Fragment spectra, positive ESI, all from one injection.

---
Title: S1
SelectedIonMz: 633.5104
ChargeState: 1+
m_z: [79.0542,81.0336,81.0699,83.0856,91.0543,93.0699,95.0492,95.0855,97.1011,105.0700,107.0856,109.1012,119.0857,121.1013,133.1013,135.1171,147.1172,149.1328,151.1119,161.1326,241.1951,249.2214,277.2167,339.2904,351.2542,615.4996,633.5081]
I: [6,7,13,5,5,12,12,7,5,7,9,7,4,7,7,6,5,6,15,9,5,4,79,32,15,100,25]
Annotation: The ion is C39H69O6+. Estimated probability 0.99. Retention 6.0 min. Energy setting: 35.
Peak formulas, by exact mass: m/z 633.5081 C39H69O6+ precursor | m/z 615.4996 C39H67O5+ | m/z 351.2542 C21H35O4+ | m/z 339.2904 C21H39O3+ | m/z 277.2167 C18H29O2+ | m/z 249.2214 C17H29O+ | m/z 241.1951 C18H25+ | m/z 161.1326 C12H17+ | m/z 151.1119 C10H15O+ | m/z 149.1328 C11H17+ | m/z 147.1172 C11H15+ | m/z 133.1013 C10H13+ | m/z 119.0857 C9H11+ | m/z 109.1012 C8H13+ | m/z 107.0856 C8H11+ | m/z 105.0700 C8H9+ | m/z 97.1011 C7H13+ | m/z 95.0855 C7H11+ | m/z 95.0492 C6H7O+ | m/z 93.0699 C7H9+ | m/z 91.0543 C7H7+ | m/z 83.0856 C6H11+ | m/z 81.0699 C6H9+ | m/z 81.0336 C5H5O+ | m/z 79.0542 C6H7+

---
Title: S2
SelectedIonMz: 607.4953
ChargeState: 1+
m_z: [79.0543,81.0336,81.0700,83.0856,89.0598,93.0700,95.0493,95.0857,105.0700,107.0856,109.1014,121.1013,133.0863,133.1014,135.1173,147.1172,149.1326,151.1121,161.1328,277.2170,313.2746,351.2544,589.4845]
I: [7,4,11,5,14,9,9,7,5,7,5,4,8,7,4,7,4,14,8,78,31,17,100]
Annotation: The ion is C37H67O6+. Class: Glycerolipids. Estimated probability 1.00. Retention 5.9 min. Energy setting: 35.
Peak formulas, by exact mass: m/z 589.4845 C37H65O5+ | m/z 351.2544 C21H35O4+ | m/z 313.2746 C19H37O3+ | m/z 277.2170 C18H29O2+ | m/z 161.1328 C12H17+ | m/z 151.1121 C10H15O+ | m/z 149.1326 C11H17+ | m/z 147.1172 C11H15+ | m/z 133.1014 C10H13+ | m/z 109.1014 C8H13+ | m/z 107.0856 C8H11+ | m/z 105.0700 C8H9+ | m/z 95.0857 C7H11+ | m/z 95.0493 C6H7O+ | m/z 93.0700 C7H9+ | m/z 83.0856 C6H11+ | m/z 81.0700 C6H9+ | m/z 81.0336 C5H5O+ | m/z 79.0543 C6H7+

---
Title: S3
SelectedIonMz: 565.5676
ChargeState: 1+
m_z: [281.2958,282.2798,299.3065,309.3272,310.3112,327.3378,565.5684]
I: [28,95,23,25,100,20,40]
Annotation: The ion is C36H73N2O2+. Estimated probability 1.00. Retention 8.9 min. Energy setting: 35.
Peak formulas, by exact mass: m/z 565.5684 C36H73N2O2+ precursor | m/z 327.3378 C20H43N2O+ | m/z 310.3112 C20H40NO+ | m/z 309.3272 C20H41N2+ | m/z 299.3065 C18H39N2O+ | m/z 282.2798 C18H36NO+ | m/z 281.2958 C18H37N2+

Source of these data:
Organism: Homo sapiens
Mass spectrometer: Obitrap ID-X Tribrid
Study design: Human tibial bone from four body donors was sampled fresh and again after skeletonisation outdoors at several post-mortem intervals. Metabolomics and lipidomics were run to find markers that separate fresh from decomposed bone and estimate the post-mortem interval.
Sample metadata: time: 2-10 days (fresh, pre-placement); decomposition stage: Fresh; clinical group: deceased body donor; method: reversed-phase C18, positive ESI, lipidomics; material: tibial bone
Study: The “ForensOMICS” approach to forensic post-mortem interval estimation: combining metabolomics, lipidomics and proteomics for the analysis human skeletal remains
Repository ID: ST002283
